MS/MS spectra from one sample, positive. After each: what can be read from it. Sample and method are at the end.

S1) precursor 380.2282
Major (>30%): 97.0656 [C6H9O+] 99.0449 [C5H7O2+] 101.0603 [C5H9O2+] 113.0604 [C6H9O2+] 123.0811 [C8H11O+] | Moderate (10-30%): 95.0863 [C7H11+] 59.0500 [C3H7O+] 57.0344 [C3H5O+] 55.0553 [C4H7+] 111.0814 [C7H11O+]
-> Likely formula C17H30O8 ([M+NH4]+, ion C17H34NO8+). RT 870 s.

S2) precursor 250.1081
Major (>30%): 148.0762 [C9H10NO+] 180.1024 [C10H14NO2+ loss of C3H2O2] 152.0711 [C8H10NO2+ loss of C5H6O2] | Moderate (10-30%): 160.0762 [C10H10NO+ loss of C3H6O3] 134.0605 [C8H8NO+] 58.9959 | Minor (<10%): 92.9835 108.0814 [C7H10N+] 149.0796 136.1125 [C9H14N+]
-> The ion is C13H16NO4+. RT 890 s.

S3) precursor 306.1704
Major (>30%): 166.0869 [C9H12NO2+] 148.0762 [C9H10NO+] | Minor (<10%): 151.0634 167.0909 123.0813 [C8H11O+] 80.0814 95.0863 [C7H11+] 240.0082 51.9713 275.6993
-> The ion is C17H24NO4+. RT 892 s.
Chance of each structure for C17H25NO5 [M+H-H2O]+: Dibutepinephrine, CNCC(O)c1ccc(OC(=O)C(C)C)c(OC(=O)C(C)C)c1 0.30; something else 0.70

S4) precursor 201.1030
Major (>30%): 201.1029 [C12H13N2O+ (precursor)] 108.0450 [C6H6NO+ (piece *Oc1ccc(N)cc1)] | Minor (<10%): 184.0760 [C12H10NO+ loss of NH3] 94.0659 [C6H8N+ (piece *c1ccc(N)cc1)] 93.0582 115.9801 109.0480 131.9747 80.0503 [C5H6N+] 109.0292
-> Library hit: 4,4`-Oxydianiline; C12H12N2O; [M+H]+; Nc1ccc(Oc2ccc(N)cc2)cc1. Belongs to Benzene and substituted derivatives. RT 893 s.

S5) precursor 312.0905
Major (>30%): 224.0746 [C11H14NO2S+ loss of C3H4O3] 202.0869 [C12H12NO2+] 284.0596 [C12H14NO5S+ loss of C2H4] 132.0813 [C9H10N+] | Moderate (10-30%): 158.0605 [C10H8NO+] 209.0511 [C10H11NO2S+•] 220.0974 [C12H14NO3+ loss of C2H4O2S] 176.0712 [C10H10NO2+] 178.0870 [C10H12NO2+] 266.0487 [C12H12NO4S+ loss of C2H6O]
-> Likely formula C14H17NO5S ([M+H]+, ion C14H18NO5S+). Likely class: Benzene and substituted derivatives. RT 932 s.

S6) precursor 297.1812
Major (>30%): 57.0708 [C4H9+] 102.0921 [C5H12NO+] | Moderate (10-30%): 196.0974 [C10H14NO3+] | Minor (<10%): 112.0399 [C5H6NO2+] 253.1919 [C14H25N2O2+ loss of CO2] 148.0761 [C9H10NO+] 195.1141
-> The ion is C15H25N2O4+. RT 944 s.

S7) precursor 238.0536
Major (>30%): 72.0452 [C3H6NO+] 238.0539 [C11H12NO3S+ (precursor)] 210.0225 [C9H8NO3S+ loss of C2H4] | Moderate (10-30%): 88.0223 [C3H6NS+] | Minor (<10%): 211.0260
-> Ion C11H12NO3S+; neutral C11H11NO3S, RDBE 7; structure open. RT 1031 s.

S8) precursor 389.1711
Major (>30%): 179.0946 [C10H13NO2+•] | Moderate (10-30%): 178.0869 [C10H12NO2+] 194.0818 [C10H12NO3+] | Minor (<10%): 148.0762 [C9H10NO+] 180.0985 136.0762 [C8H10NO+] 164.0714 162.0555
-> C20H25N2O6+ fits the precursor and fragments; [M+H]+ of C20H24N2O6. Structure not assigned. RT 1040 s.

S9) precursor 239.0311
Major (>30%): 72.0452 [C3H6NO+] 167.9941 [C7H6NS2+ loss of C3H5NO] | Moderate (10-30%): 222.0412 134.0605 [C8H8NO+] 71.0500 [C4H7O+] 148.0761 [C9H10NO+ loss of CHNS2] 210.0226 | Minor (<10%): 166.0867 123.0810 88.0223 [C3H6NS+]
-> Likely formula C10H10N2OS2 ([M+H]+, ion C10H11N2OS2+). Likely class: Benzothiazoles. RT 1060 s.
Chance of each structure for C10H10N2OS2 [M+H]+: S-(1,3-benzothiazol-2-yl) N,N-dimethylcarbamothioate, CN(C)C(=O)Sc1nc2ccccc2s1 0.11; something else 0.89

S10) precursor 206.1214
Major (>30%): 55.0552 [C4H7+] 89.0427 [C4H9S+] 118.0691 [C5H12NS+ loss of C4H8O2] 206.1206 [C9H20NO2S+ (precursor)] | Moderate (10-30%): 128.1439 [C8H18N+ loss of CH2O2S] 72.0816 [C4H10N+] 76.0224 [C2H6NS+] | Minor (<10%): 57.0708 [C4H9+] 86.0972 [C5H12N+] 188.1104
-> Tentative composition C9H20NO2S+. RT 1080 s.

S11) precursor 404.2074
Major (>30%): 105.0705 [C8H9+] 121.0653 [C8H9O+] | Moderate (10-30%): 106.0869 69.0344 [C4H5O+] 88.0764 | Minor (<10%): 97.0656 [C6H9O+] 129.0551 [C6H9O3+] 123.0810 [C8H11O+] 147.0656 [C6H11O4+] 99.0447 [C5H7O2+]
-> Likely formula C22H26O6 ([M+NH4]+, ion C22H30NO6+). RT 1096 s.
Chance of each structure for C22H26O6 [M+NH4]+: Cc1ccc(C2OC3COC(c4ccc(C)cc4)OC3C(C(O)CO)O2)cc1 0.47; Cc1ccc(C2OCC(C(O)C(O)C3COC(c4ccc(C)cc4)O3)O2)cc1 0.09; Cc1ccccc1C1OC2COC(c3ccccc3C)OC2C(C(O)CO)O1 0.04; Cc1ccc(C2OCC(C3OC(c4ccc(C)cc4)OC3C(O)CO)O2)cc1 0.03; something else 0.37

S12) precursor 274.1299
Major (>30%): 274.1301 [C13H24NOS2+ (precursor)] 172.1160 [C9H18NS+] 116.0535 [C5H10NS+] 204.0882 [C9H18NS2+ loss of C4H6O] | Moderate (10-30%): 57.0708 [C4H9+] 59.9911 [CH2NS+] | Minor (<10%): 153.0551 173.1197 89.0427 [C4H9S+] 111.0445
-> The ion is C13H24NOS2+. Another ion of the same compound would help confirm this. RT 1121 s.

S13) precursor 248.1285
Major (>30%): 166.0868 [C9H12NO2+ loss of C5H6O] 248.1288 [C14H18NO3+ (precursor)] 83.0499 [C5H7O+] 148.0762 [C9H10NO+] | Minor (<10%): 134.0604 [C8H8NO+] 151.0632 167.0904 88.0223 233.1055
-> Likely formula C14H17NO3 ([M+H]+, ion C14H18NO3+). Likely class: Benzene and substituted derivatives. RT 1125 s.

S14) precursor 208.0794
Major (>30%): 208.0798 [C11H14NOS+ (precursor)] 150.0377 [C8H8NS+ loss of C3H6O] | Moderate (10-30%): 175.0997 [C11H13NO+•] | Minor (<10%): 174.0920 [C11H12NO+ loss of H2S] 121.0893 180.0851 [C10H14NS+ loss of CO] 193.0563 151.0412 164.1073 165.0612
-> Likely formula C11H13NOS ([M+H]+, ion C11H14NOS+). Likely class: Benzene and substituted derivatives. RT 1161 s.
Chance of each structure for C11H13NOS [M+H]+: CC(=O)C(=S)c1ccc(N(C)C)cc1 (in silico) 0.18; something else 0.82

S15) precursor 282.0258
Major (>30%): 282.0261 [C12H12NO3S2+ (precursor)] 134.0605 [C8H8NO+] | Moderate (10-30%): 148.0762 [C9H10NO+] | Minor (<10%): 226.0362 [C10H12NOS2+ loss of C2O2] 182.0640 [C9H12NOS+ loss of C3O2S] 121.0891 153.0791 198.0417 [C9H12NS2+ loss of C3O3] 135.0641 254.0316 [C11H12NO2S2+ loss of CO]
-> Formula C12H11NO3S2 ([M+H]+), rings plus double bonds: 8. No structure assigned. RT 1195 s.

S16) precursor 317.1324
Major (>30%): 196.0432 [C9H10NO2S+] 181.0197 [C8H7NO2S+•] 121.0892 [C8H11N+•] | Moderate (10-30%): 120.0814 [C8H10N+] 302.1089 152.0532 [C8H10NS+] 194.0275 [C9H8NO2S+] 195.0353 [C9H9NO2S+•] | Minor (<10%): 299.1223 [C17H19N2OS+ loss of H2O] 118.0658 [C8H8N+]
-> Likely formula C17H20N2O2S ([M+H]+, ion C17H21N2O2S+). Likely class: Thioethers. RT 1218 s.

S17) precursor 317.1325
Major (>30%): 196.0434 [C9H10NO2S+] 181.0198 [C8H7NO2S+•] 121.0893 [C8H11N+•] | Moderate (10-30%): 120.0814 [C8H10N+] 302.1093 [C16H18N2O2S+•] 194.0275 [C9H8NO2S+] 152.0533 [C8H10NS+] | Minor (<10%): 195.0357 299.1220 [C17H19N2OS+ loss of H2O] 118.0657 [C8H8N+]
-> Likely formula C17H20N2O2S ([M+H]+, ion C17H21N2O2S+). Likely class: Thioethers. RT 1239 s.

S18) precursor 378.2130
Major (>30%): 57.0344 [C3H5O+] 99.0449 [C5H7O2+] 85.0656 [C5H9O+] 97.0657 [C6H9O+] 71.0501 [C4H7O+] 57.0708 [C4H9+] 303.1912 123.0812 [C8H11O+] 141.0918 [C8H13O2+] 101.0607 [C5H9O2+]
-> The ion is C17H32NO8+. RT 1264 s.

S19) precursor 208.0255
Major (>30%): 208.0257 [C10H10NS2+ (precursor)] | Moderate (10-30%): 166.9863 [C7H5NS2+•] | Minor (<10%): 150.0379 [C8H8NS+ loss of C2H2S] 175.0998 167.9942 [C7H6NS2+ loss of C3H4] 179.0906 174.0919 165.9784 [C7H4NS2+ loss of C3H6] 179.9943 [C8H6NS2+ loss of C2H4] 121.0896
-> Likely formula C10H9NS2 ([M+H]+, ion C10H10NS2+). Likely class: Benzothiazoles. RT 1288 s.
Chance of each structure for C10H9NS2 [M+H]+: 2-cyclopropylsulfanyl-1,3-benzothiazole, c1ccc2sc(SC3CC3)nc2c1 0.06; 2-prop-2-enylsulfanyl-1,3-benzothiazole, C=CCSc1nc2ccccc2s1 0.06; something else 0.88

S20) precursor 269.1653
Major (>30%): 269.1655 [C17H21N2O+ (precursor)] 148.0761 [C9H10NO+] | Moderate (10-30%): 254.1420 [C16H18N2O+•] | Minor (<10%): 122.0970 [C8H12N+] 149.0797 109.1015 255.1453
-> Likely formula C17H20N2O ([M+H]+, ion C17H21N2O+). Likely class: Benzene and substituted derivatives. RT 1290 s.

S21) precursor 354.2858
Major (>30%): 103.0761 [C5H11O2+] | Moderate (10-30%): 59.0501 [C3H7O+] 87.0449 [C4H7O2+] | Minor (<10%): 119.0710 [C5H11O3+] 101.0969 [C6H13O+] 163.1331 89.0603 55.0552
-> Likely formula C17H36O6 ([M+NH4]+, ion C17H40NO6+). Likely class: Organooxygen compounds. RT 1319 s.
Chance of each structure for C17H36O6 [M+NH4]+: CCCCOCCOCCOCOCCOCCOCCCC 0.25; something else 0.75

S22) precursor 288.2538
Major (>30%): 106.0869 [C4H12NO2+] 88.0765 [C4H10NO+] | Moderate (10-30%): 227.2012 [C14H27O2+ loss of C2H7NO] | Minor (<10%): 274.1142 70.0660 [C4H8N+] 270.2434 [C16H32NO2+ loss of H2O] 288.2568 [C16H34NO3+ (precursor)] 57.0708 [C4H9+] 228.2049 71.0863 [C5H11+]
-> Lauryl diethanolamide, C16H33NO3, [M+H]+, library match (level 2). SMILES N(CCO)(CCO)C(=O)CCCCCCCCCCC Chain isomers are possible. (Lipids and lipid-like molecules > Fatty Acyls). RT 1320 s.

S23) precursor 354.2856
Major (>30%): 103.0761 [C5H11O2+] | Moderate (10-30%): 59.0501 [C3H7O+] 87.0448 [C4H7O2+] | Minor (<10%): 101.0969 [C6H13O+] 148.0764 119.0708 163.1331 123.0811 57.0708 104.0796
-> Likely formula C17H36O6 ([M+NH4]+, ion C17H40NO6+). Likely class: Organooxygen compounds. RT 1344 s.
Chance of each structure for C17H36O6 [M+NH4]+: CCCCOCCOCCOCOCCOCCOCCCC 0.25; something else 0.75

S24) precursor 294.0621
Major (>30%): 109.0654 [C7H9O+] 167.9941 [C7H6NS2+] 224.0205 [C10H10NOS2+ loss of C4H6O] 71.0500 [C4H7O+] 224.0744 [C11H14NO2S+ loss of C3H2S] | Moderate (10-30%): 252.0315 251.0391 209.0510 [C10H11NO2S+•] | Minor (<10%): 97.0655 [C6H9O+] 127.0760 [C7H11O2+]
-> Likely formula C14H15NO2S2 ([M+H]+, ion C14H16NO2S2+). Likely class: Benzothiazoles. RT 1350 s.

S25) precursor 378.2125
Major (>30%): 119.0861 [C9H11+] 99.0448 [C5H7O2+] 97.0655 [C6H9O+] 57.0344 [C3H5O+] 123.0810 [C8H11O+] 85.0656 [C5H9O+] 71.0501 [C4H7O+] 141.0914 [C8H13O2+] 59.0500 [C3H7O+] 55.0552 [C4H7+]
-> The ion is C17H32NO8+. RT 1372 s.
Chance of each structure for C17H28O8 [M+NH4]+: C(OCC(COCC1CO1)(COCC1CO1)COCC1CO1)C1CO1 0.17; something else 0.83

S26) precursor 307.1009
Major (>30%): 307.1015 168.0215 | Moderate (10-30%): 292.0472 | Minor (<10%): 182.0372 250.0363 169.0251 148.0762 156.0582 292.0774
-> No confident match or formula. RT 1377 s.

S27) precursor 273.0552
Major (>30%): 153.0612 [C8H11NS+•] 152.0533 [C8H10NS+] 185.0334 [C8H11NS2+•] | Moderate (10-30%): 138.0376 [C7H8NS+] | Minor (<10%): 151.9662 [C3H6NS3+] 154.0652 88.0224 170.0089
-> Likely formula C11H16N2S3 ([M+H]+, ion C11H17N2S3+). RT 1382 s.
Chance of each structure for C11H16N2S3 [M+H]+: CN(C)C(=S)SSc1ccc(N(C)C)cc1 (in silico) 0.22; something else 0.78

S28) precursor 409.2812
Major (>30%): 308.1975 [C16H26N3O3+] 374.2447 [C21H32N3O3+ loss of H2O + NH3] 57.0708 [C4H9+] 148.0761 [C9H10NO+] | Moderate (10-30%): 392.2553 [C21H34N3O4+ loss of NH3] 207.1133 [C11H15N2O2+] | Minor (<10%): 309.2013 224.1395 375.2482 289.1927 [C17H25N2O2+]
-> Tentative composition C21H37N4O4+. RT 1439 s.

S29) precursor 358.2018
Major (>30%): 191.1072 [C12H15O2+] | Moderate (10-30%): 161.0965 [C11H13O+] 135.0808 [C9H11O+] | Minor (<10%): 87.0449 [C4H7O2+] 93.0286 192.1103 148.0756 109.1017 71.0498
-> [M+NH4]+ of C21H24O4: Bisphenol A diglycidyl ether, CC(C)(c1ccc(OCC2CO2)cc1)c1ccc(OCC2CO2)cc1, or an isomer much like it. Likely class: Benzene and substituted derivatives. RT 1454 s.
Chance of each structure for C21H24O4 [M+NH4]+: Bisphenol A diglycidyl ether, CC(C)(c1ccc(OCC2CO2)cc1)c1ccc(OCC2CO2)cc1 0.44; something else 0.56

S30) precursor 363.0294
Major (>30%): 196.0432 [C9H10NO2S+] 181.0196 [C8H7NO2S+•] | Moderate (10-30%): 118.0657 [C8H8N+] | Minor (<10%): 180.0117 [C8H6NO2S+] 197.0467 152.0534 [C8H10NS+] 162.0553 [C9H8NO2+] 182.0230 137.0296 149.0235
-> Likely formula C16H14N2O2S3 ([M+H]+, ion C16H15N2O2S3+). Likely class: Benzothiazoles. RT 1486 s.
Chance of each structure for C16H14N2O2S3 [M+H]+: CN(C)c1cc(C(=O)O)ccc1SSc1nc2ccccc2s1 (in silico) 0.09; CN(C)c1ccc(C(=O)O)cc1SSc1nc2ccccc2s1 (in silico) 0.08; something else 0.83

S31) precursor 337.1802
Major (>30%): 119.0861 [C9H11+] | Moderate (10-30%): 105.0342 [C7H5O+] 91.0550 [C7H7+] 280.0467 | Minor (<10%): 145.1017 [C11H13+] 105.0705 [C8H9+] 175.0757 [C11H11O2+] 120.0894 157.1017 [C12H13+] 201.0914
-> Tentative composition C22H25O3+. RT 1499 s.

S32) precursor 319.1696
Major (>30%): 119.0861 [C9H11+] | Moderate (10-30%): 105.0342 [C7H5O+] 91.0550 [C7H7+] | Minor (<10%): 105.0705 [C8H9+] 145.1016 [C11H13+] 175.0757 [C11H11O2+] 157.1017 [C12H13+] 120.0893 143.0858 117.0704
-> The ion is C22H23O2+. RT 1511 s.

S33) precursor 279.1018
Major (>30%): 223.0760 [C15H11O2+ loss of C3H4O] 251.0709 [C16H11O3+ loss of C2H4] 195.0810 [C14H11O+ loss of C4H4O2] | Moderate (10-30%): 186.1114 233.0602 [C16H9O2+ loss of C2H6O] 167.0860 [C13H11+] 185.1080 | Minor (<10%): 224.0792 149.0238 [C8H5O3+] 222.1214
-> Likely formula C18H14O3 ([M+H]+, ion C18H15O3+). RT 1541 s.
Chance of each structure for C18H14O3 [M+H]+: 2-ethoxy-3-phenylnaphthalene-1,4-dione, CCOC1=C(c2ccccc2)C(=O)c2ccccc2C1=O 0.18; 2-ethoxy-6-phenylnaphthalene-1,4-dione, CCOC1=CC(=O)c2cc(-c3ccccc3)ccc2C1=O 0.12; 2-(4-ethoxyphenyl)naphthalene-1,4-dione, CCOc1ccc(C2=CC(=O)c3ccccc3C2=O)cc1 0.05; 2-ethoxy-5-phenylnaphthalene-1,4-dione, CCOC1=CC(=O)c2c(cccc2-c2ccccc2)C1=O 0.03; something else 0.62

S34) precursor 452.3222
Major (>30%): 163.1333 [C8H19O3+] 155.0707 [C8H11O3+] 89.0605 [C4H9O2+] 145.1228 [C8H17O2+] 217.1076 [C10H17O5+] 317.1964 | Moderate (10-30%): 148.0761 255.1597 157.0864 [C8H13O3+] 107.0709 [C4H11O3+]
-> The ion is C22H46NO8+. RT 1611 s.

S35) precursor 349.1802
Major (>30%): 119.0861 [C9H11+] 105.0342 [C7H5O+] 249.1281 [C18H17O+] 213.0917 [C14H13O2+] 153.0551 [C8H9O3+] | Moderate (10-30%): 105.0706 [C8H9+] 277.1228 91.0550 [C7H7+] 165.0915 [C10H13O2+] 200.0839 [C13H12O2+•]
-> Level 4: C23H25O3+. RT 1614 s.

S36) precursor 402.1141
Major (>30%): 227.0296 [C9H5F6+] 148.0761 [C9H10NO+] 298.1033 [C13H14F6N+] | Minor (<10%): 149.0798 342.0933 [C14H14F6NO2+ loss of C2H4O2] 228.0331 281.0774 236.0203 130.0868 299.1062
-> Likely formula C16H17F6NO4 ([M+H]+, ion C16H18F6NO4+). Likely class: Carboxylic acids and derivatives. RT 1615 s.
Chance of each structure for C16H17F6NO4 [M+H]+: COC(=O)C(NC(=O)OCc1cc(C(F)(F)F)cc(C(F)(F)F)c1)C(C)C (in silico) 0.16; CCCC(NC(=O)OCc1cc(C(F)(F)F)cc(C(F)(F)F)c1)C(=O)OC (in silico) 0.03; something else 0.81

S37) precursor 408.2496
Major (>30%): 57.0708 [C4H9+] 306.1819 [C16H24N3O3+] 390.2398 [C21H32N3O4+ loss of H2O] 223.1084 [C11H15N2O3+] 372.2291 [C21H30N3O3+ loss of 2 H2O] | Moderate (10-30%): 324.1927 [C16H26N3O4+ loss of C5H8O] 222.1241 [C11H16N3O2+] 408.2498 [C21H34N3O5+ (precursor)] | Minor (<10%): 391.2426 373.2314
-> Tentative composition C21H34N3O5+. RT 1672 s.

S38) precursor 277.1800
Major (>30%): 235.1697 [C15H23O2+ loss of C2H2O] 277.1803 [C17H25O3+ (precursor)] | Moderate (10-30%): 185.1077 221.1177 [C13H17O3+ loss of C4H8] 57.0708 [C4H9+] 236.1732 | Minor (<10%): 161.0964 [C11H13O+] 159.1173 [C12H15+] 183.1172 [C14H15+ loss of C3H10O3] 170.0841
-> Likely formula C17H24O3 ([M+H]+, ion C17H25O3+). RT 1686 s.

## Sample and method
Source given for the study: environmental samples
Method: hydroxyl derivatization
Material: fracking fluid
Study: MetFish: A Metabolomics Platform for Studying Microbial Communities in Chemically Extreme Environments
